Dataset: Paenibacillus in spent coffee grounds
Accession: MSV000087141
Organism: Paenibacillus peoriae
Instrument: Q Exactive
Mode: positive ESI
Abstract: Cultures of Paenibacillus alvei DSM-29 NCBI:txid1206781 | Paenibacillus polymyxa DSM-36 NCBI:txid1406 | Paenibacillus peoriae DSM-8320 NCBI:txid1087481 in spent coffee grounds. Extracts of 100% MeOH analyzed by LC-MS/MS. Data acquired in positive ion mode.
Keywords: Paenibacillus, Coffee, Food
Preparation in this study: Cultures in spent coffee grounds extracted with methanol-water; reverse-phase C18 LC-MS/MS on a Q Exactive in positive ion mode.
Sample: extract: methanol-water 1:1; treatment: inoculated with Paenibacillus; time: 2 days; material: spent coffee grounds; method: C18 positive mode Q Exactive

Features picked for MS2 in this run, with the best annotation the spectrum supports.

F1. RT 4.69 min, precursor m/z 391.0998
strong (>30%): 149.0236 [C8H5O3+] 391.0987 [C17H20NaO9+ (precursor)]
medium (5-30%): 57.0706 [C4H9+] 59.9778 71.0861 [C5H11+] 145.0286 [C9H5O2+] 167.0345 177.0549 [C10H9O3+] 197.0424 [C7H10NaO5+] 199.0370 [C10H8NaO3+] 215.0539 373.0914
Result: [M+Na]+ of C17H20O9. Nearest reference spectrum 3-O-Feruloylquinic acid, COc1cc(C=CC(=O)OC2CC(O)(C(=O)O)CC(O)C2O)ccc1O; the fit is partial, so an isomer is as likely.

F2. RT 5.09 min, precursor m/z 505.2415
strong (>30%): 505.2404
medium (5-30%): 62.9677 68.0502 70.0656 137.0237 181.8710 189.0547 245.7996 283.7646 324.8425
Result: No annotation.

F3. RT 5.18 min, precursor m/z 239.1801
strong (>30%): 239.1798 [C18H23+ (precursor)]
medium (5-30%): 89.0598 143.0858 [C11H11+] 157.1011 [C12H13+] 169.1011 [C13H13+] 183.1170 [C14H15+] 197.1328 [C15H17+] 211.1488 [C16H19+]
weak (<5%): 81.0702 [C6H9+] 95.0854 [C7H11+] 105.0703 [C8H9+] 109.1009 [C8H13+] 129.0701 [C10H9+] 131.0854 [C10H11+] 133.0857 137.0598 145.1015 [C11H13+] 155.0859 [C12H11+] 159.1178 [C12H15+] 171.1170 [C13H15+] 193.0851 195.1158
Result: Composition C18H23+; not identified further. (p = 1.00)

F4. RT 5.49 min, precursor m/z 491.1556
strong (>30%): 137.0598 [C8H9O2+]
medium (5-30%): 137.0234 [C7H5O3+] 161.0597 [C10H9O2+] 189.0548 [C11H9O3+] 239.0710 [C15H11O3+] 257.0809 [C15H13O4+] 299.0927 [C17H15O5+]
weak (<5%): 91.0541 119.0491 147.0444 163.0398 174.2134 211.0758 213.0920 242.0584 293.1555 311.1635 329.1751
Result: The ion is best explained as C24H27O11+.

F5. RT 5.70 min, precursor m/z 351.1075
strong (>30%): 177.0547 [C10H9O3+]
medium (5-30%): 145.0284 [C9H5O2+] 351.1064 [C17H19O8+ (precursor)]
weak (<5%): 95.0495 [C6H7O+] 111.0442 [C6H7O2+] 117.0335 [C8H5O+] 139.0389 [C7H7O3+] 195.0655 [C10H11O4+]
Result: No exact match. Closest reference: Chlorogenic Acid, O=C(C=Cc1ccc(O)c(O)c1)OC1CC(O)(C(=O)O)CC(O)C1O ([M+H-H2O]+ 337.0918), shifted by +14.0157 (+CH2). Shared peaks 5, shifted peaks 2. That gives C17H19O8+. Suggests one more CH2 (methylated form or homolog).
